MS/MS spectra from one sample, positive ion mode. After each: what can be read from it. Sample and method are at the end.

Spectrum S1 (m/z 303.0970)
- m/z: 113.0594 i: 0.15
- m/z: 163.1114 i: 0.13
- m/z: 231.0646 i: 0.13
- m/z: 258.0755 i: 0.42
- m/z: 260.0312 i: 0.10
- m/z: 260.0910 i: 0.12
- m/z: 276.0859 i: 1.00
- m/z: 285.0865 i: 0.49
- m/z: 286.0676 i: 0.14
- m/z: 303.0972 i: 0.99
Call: Best ion formula, uncertain: C15H15N2O5+. tR 235 s.
Peak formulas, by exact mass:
  113.0594 C6H9O2+ (C9H6N2O3 lost)
  231.0646 C13H11O4+ (C2H4N2O lost)
  258.0755 C14H12NO4+ (CH3NO lost)
  260.0910 C14H14NO4+ (HNCO lost)
  276.0859 C14H14NO5+ (HCN lost)
  285.0865 C15H13N2O4+ (H2O lost)
  303.0972 precursor

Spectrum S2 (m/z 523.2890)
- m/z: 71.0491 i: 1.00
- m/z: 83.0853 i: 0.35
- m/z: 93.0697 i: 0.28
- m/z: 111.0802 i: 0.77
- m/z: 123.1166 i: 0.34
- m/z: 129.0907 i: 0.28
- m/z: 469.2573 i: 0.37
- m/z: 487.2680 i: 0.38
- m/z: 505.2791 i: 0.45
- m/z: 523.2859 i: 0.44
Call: The ion is C28H43O9+. tR 269 s.
Peak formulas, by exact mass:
  71.0491 C4H7O+
  83.0853 C6H11+
  93.0697 C7H9+
  111.0802 C7H11O+
  123.1166 C9H15+
  129.0907 C7H13O2+
  469.2573 C28H37O6+ (3 H2O lost)
  487.2680 C28H39O7+ (2 H2O lost)
  505.2791 C28H41O8+ (H2O lost)
  523.2859 precursor

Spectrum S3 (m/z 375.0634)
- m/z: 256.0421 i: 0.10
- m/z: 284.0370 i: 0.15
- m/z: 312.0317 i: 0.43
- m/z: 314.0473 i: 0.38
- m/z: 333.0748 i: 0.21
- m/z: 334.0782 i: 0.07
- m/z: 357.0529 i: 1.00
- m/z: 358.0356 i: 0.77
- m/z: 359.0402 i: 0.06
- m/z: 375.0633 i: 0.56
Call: Ion C17H15N2O6S+, likely [M+H]+ of C17H14N2O6S; structure open. tR 264 s.
Peak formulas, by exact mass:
  256.0421 C14H10NO2S+ (C3H5NO4 lost)
  284.0370 C15H10NO3S+ (C2H5NO3 lost)
  312.0317 C16H10NO4S+ (CH5NO2 lost)
  314.0473 C16H12NO4S+ (CH3NO2 lost)
  357.0529 C17H13N2O5S+ (H2O lost)
  375.0633 precursor

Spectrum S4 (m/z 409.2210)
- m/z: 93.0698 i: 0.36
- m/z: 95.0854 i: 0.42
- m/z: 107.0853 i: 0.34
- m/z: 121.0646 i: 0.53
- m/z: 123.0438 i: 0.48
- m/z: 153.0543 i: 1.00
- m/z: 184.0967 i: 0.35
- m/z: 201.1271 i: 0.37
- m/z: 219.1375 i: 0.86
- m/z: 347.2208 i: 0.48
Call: Ion C22H33O7+, likely [M+H]+ of C22H32O7; structure open. tR 254 s.
Peak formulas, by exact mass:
  93.0698 C7H9+
  95.0854 C7H11+
  107.0853 C8H11+
  121.0646 C8H9O+
  123.0438 C7H7O2+
  153.0543 C8H9O3+
  201.1271 C14H17O+
  219.1375 C14H19O2+ (C8H14O5 lost)
  347.2208 C21H31O4+ (CH2O3 lost)

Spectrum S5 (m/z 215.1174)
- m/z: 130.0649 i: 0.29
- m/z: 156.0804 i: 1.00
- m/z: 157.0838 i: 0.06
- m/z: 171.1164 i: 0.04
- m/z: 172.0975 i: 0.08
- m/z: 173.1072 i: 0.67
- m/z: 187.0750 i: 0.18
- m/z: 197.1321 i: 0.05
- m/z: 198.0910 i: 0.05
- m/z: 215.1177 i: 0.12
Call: Ion C13H15N2O+, likely [M+H]+ of C13H14N2O; structure open. tR 233 s.
Peak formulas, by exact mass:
  130.0649 C9H8N+ (C4H7NO lost)
  156.0804 C11H10N+ (C2H5NO lost)
  173.1072 C11H13N2+ (C2H2O lost)
  198.0910 C13H12NO+ (NH3 lost)
  215.1177 precursor

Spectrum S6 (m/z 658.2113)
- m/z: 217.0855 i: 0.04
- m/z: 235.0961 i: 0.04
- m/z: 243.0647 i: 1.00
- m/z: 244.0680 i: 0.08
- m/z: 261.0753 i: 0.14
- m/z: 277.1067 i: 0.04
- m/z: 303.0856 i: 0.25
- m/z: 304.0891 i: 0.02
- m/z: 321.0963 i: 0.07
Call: The ion is C32H36NO14+. Another ion of the same compound would help confirm this. tR 255 s.
Peak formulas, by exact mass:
  217.0855 C13H13O3+
  243.0647 C14H11O4+
  261.0753 C14H13O5+
  303.0856 C16H15O6+
  321.0963 C16H17O7+

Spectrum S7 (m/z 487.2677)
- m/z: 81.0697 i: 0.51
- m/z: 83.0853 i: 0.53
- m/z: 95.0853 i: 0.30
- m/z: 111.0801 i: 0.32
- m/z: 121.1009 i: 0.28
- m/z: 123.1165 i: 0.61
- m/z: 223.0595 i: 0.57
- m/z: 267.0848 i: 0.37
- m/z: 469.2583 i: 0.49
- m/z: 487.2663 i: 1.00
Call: The ion is C28H39O7+. tR 263 s.
Peak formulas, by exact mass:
  81.0697 C6H9+
  83.0853 C6H11+
  95.0853 C7H11+
  111.0801 C7H11O+
  123.1165 C9H15+
  223.0595 C11H11O5+
  267.0848 C13H15O6+
  469.2583 C28H37O6+ (H2O lost)
  487.2663 precursor

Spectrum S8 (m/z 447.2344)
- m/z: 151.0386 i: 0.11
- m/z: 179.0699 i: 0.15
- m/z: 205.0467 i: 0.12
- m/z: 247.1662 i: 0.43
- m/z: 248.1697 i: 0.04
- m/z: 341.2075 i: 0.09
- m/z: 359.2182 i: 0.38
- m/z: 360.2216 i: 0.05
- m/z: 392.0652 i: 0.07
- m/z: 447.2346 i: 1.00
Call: Ion C23H36NaO7+, likely [M+Na]+ of C23H36O7; structure open. tR 263 s.
Peak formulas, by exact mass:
  151.0386 C8H7O3+
  179.0699 C10H11O3+
  205.0467 C9H10NaO4+
  247.1662 C14H24NaO2+
  341.2075 C20H30NaO3+ (C3H6O4 lost)
  359.2182 C20H32NaO4+ (C3H4O3 lost)
  447.2346 precursor

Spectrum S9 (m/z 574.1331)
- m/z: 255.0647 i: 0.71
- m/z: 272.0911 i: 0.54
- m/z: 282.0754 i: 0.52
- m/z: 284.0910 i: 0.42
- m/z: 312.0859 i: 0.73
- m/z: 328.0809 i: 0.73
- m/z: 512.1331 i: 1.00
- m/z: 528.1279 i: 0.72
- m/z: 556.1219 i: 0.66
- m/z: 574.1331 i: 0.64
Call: The ion is C30H24NO11+. tR 254 s.
Peak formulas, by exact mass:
  255.0647 C15H11O4+
  272.0911 C15H14NO4+
  282.0754 C16H12NO4+
  284.0910 C16H14NO4+
  312.0859 C17H14NO5+
  328.0809 C17H14NO6+
  512.1331 C29H22NO8+ (CH2O3 lost)
  528.1279 C29H22NO9+ (CH2O2 lost)
  556.1219 C30H22NO10+ (H2O lost)
  574.1331 precursor

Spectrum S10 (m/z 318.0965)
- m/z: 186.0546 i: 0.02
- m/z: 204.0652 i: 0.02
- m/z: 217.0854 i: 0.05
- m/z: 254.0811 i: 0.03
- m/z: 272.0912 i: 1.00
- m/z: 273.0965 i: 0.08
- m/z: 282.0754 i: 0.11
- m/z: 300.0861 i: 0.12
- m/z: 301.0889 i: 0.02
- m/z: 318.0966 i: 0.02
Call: Ion C16H16NO6+, likely [M+H]+ of C16H15NO6; structure open. tR 253 s.
Peak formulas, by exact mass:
  217.0854 C13H13O3+ (C3H3NO3 lost)
  272.0912 C15H14NO4+ (CH2O2 lost)
  282.0754 C16H12NO4+ (2 H2O lost)
  300.0861 C16H14NO5+ (H2O lost)
  318.0966 precursor

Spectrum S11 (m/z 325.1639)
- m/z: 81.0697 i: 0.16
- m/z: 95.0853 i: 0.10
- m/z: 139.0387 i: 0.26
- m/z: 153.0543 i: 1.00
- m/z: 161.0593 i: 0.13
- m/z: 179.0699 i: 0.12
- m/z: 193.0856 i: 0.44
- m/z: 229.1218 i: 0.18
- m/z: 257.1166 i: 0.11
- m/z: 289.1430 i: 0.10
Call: Ion C17H25O6+, likely [M+H]+ of C17H24O6; structure open. tR 249 s.
Peak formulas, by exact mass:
  81.0697 C6H9+
  95.0853 C7H11+
  139.0387 C7H7O3+ (C10H18O3 lost)
  153.0543 C8H9O3+ (C9H16O3 lost)
  161.0593 C10H9O2+ (C7H16O4 lost)
  179.0699 C10H11O3+ (C7H14O3 lost)
  193.0856 C11H13O3+ (C6H12O3 lost)
  229.1218 C15H17O2+ (C2H8O4 lost)
  257.1166 C16H17O3+ (CH8O3 lost)
  289.1430 C17H21O4+ (2 H2O lost)

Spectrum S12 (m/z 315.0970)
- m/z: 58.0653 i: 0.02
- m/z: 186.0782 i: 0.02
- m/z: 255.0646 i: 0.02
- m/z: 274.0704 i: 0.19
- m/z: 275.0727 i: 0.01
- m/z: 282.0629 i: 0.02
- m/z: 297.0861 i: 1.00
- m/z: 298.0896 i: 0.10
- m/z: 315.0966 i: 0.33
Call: Best ion formula, uncertain: C16H15N2O5+. tR 238 s.
Peak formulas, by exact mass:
  274.0704 C14H12NO5+ (C2H3N lost)
  297.0861 C16H13N2O4+ (H2O lost)
  315.0966 precursor

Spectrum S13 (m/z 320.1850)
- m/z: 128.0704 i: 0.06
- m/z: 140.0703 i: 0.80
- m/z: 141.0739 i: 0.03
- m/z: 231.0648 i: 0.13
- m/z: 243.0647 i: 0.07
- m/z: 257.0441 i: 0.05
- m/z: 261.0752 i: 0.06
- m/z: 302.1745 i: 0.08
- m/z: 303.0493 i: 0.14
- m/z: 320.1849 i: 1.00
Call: The ion is C18H26NO4+. tR 219 s.
Peak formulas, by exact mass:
  128.0704 C6H10NO2+ (C12H16O2 lost)
  140.0703 C7H10NO2+ (C11H16O2 lost)
  302.1745 C18H24NO3+ (H2O lost)
  320.1849 precursor

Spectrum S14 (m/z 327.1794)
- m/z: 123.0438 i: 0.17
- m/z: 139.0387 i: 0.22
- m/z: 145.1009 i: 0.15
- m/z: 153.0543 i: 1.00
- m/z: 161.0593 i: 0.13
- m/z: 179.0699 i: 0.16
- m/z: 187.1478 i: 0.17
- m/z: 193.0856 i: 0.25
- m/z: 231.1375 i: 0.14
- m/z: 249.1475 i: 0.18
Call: Ion C17H27O6+, likely [M+H]+ of C17H26O6; structure open. tR 251 s.
Peak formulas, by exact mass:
  123.0438 C7H7O2+
  139.0387 C7H7O3+ (C10H20O3 lost)
  145.1009 C11H13+ (C6H14O6 lost)
  153.0543 C8H9O3+ (C9H18O3 lost)
  161.0593 C10H9O2+ (C7H18O4 lost)
  179.0699 C10H11O3+ (C7H16O3 lost)
  187.1478 C14H19+ (C3H8O6 lost)
  193.0856 C11H13O3+ (C6H14O3 lost)
  231.1375 C15H19O2+ (C2H8O4 lost)
  249.1475 C15H21O3+ (C2H6O3 lost)

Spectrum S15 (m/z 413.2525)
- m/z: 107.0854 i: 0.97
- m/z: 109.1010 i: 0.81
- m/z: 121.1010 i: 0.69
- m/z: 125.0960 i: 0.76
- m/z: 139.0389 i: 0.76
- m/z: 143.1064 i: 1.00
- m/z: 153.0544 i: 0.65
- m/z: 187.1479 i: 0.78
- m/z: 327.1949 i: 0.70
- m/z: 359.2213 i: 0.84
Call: The ion is C22H37O7+. Likely class: Prenol lipids. tR 227 s.
Peak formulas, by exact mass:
  107.0854 C8H11+
  109.1010 C8H13+
  125.0960 C8H13O+
  139.0389 C7H7O3+
  143.1064 C8H15O2+
  153.0544 C8H9O3+
  187.1479 C14H19+
  327.1949 C21H27O3+ (CH10O4 lost)
  359.2213 C22H31O4+ (3 H2O lost)

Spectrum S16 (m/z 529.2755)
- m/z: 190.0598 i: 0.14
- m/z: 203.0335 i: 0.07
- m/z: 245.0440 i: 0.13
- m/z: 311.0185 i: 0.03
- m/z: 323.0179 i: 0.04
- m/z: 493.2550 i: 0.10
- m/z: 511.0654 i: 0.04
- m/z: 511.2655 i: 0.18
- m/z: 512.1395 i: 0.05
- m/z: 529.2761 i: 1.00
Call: Ion C28H42NaO8+, likely [M+Na]+ of C28H42O8; structure open. tR 272 s.
Peak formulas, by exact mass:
  190.0598 C9H11NaO3+•
  203.0335 C11H7O4+
  245.0440 C13H9O5+
  511.2655 C28H40NaO7+ (H2O lost)
  529.2761 precursor

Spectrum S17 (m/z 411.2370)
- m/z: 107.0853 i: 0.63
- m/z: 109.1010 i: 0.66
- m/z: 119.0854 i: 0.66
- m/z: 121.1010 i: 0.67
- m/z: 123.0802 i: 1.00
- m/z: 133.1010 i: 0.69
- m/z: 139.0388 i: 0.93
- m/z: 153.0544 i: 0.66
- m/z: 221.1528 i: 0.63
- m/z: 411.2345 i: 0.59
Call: The ion is C22H35O7+. tR 244 s.
Peak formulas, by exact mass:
  107.0853 C8H11+
  109.1010 C8H13+
  119.0854 C9H11+
  123.0802 C8H11O+
  133.1010 C10H13+
  139.0388 C7H7O3+
  153.0544 C8H9O3+
  221.1528 C14H21O2+ (C8H14O5 lost)
  411.2345 precursor

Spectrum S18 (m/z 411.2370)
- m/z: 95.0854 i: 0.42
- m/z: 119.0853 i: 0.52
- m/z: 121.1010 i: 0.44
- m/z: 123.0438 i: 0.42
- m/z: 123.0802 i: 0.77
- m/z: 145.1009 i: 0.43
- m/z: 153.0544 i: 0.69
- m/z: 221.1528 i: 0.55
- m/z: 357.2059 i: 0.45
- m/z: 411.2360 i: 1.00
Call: The ion is C22H35O7+. tR 221 s.
Peak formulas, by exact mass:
  95.0854 C7H11+
  119.0853 C9H11+
  123.0438 C7H7O2+
  123.0802 C8H11O+
  145.1009 C11H13+
  153.0544 C8H9O3+
  221.1528 C14H21O2+ (C8H14O5 lost)
  357.2059 C22H29O4+ (3 H2O lost)
  411.2360 precursor

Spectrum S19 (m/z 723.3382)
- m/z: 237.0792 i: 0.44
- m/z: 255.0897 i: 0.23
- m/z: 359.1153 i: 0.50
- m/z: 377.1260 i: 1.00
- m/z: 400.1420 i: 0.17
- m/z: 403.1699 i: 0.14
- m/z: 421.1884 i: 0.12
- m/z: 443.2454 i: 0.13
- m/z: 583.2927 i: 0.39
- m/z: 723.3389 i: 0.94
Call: No annotation. tR 271 s.

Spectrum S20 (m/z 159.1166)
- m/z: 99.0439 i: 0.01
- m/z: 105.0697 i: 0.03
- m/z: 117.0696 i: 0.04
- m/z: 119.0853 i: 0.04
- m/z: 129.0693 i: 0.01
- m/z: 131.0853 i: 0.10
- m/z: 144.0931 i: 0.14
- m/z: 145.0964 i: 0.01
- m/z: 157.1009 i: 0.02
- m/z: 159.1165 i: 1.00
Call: The ion is C12H15+. tR 246 s.
Peak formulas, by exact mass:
  105.0697 C8H9+ (C4H6 lost)
  117.0696 C9H9+ (C3H6 lost)
  119.0853 C9H11+ (C3H4 lost)
  129.0693 C10H9+ (C2H6 lost)
  131.0853 C10H11+ (C2H4 lost)
  144.0931 C11H12+•
  159.1165 precursor

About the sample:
Source: Alternaria
MS platform: Q Exactive
Sample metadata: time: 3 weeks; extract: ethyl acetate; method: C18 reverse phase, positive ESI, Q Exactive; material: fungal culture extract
Project: Chemical and Genetic Fungal Diversity
Keywords: LCMS, ALTERNARIA
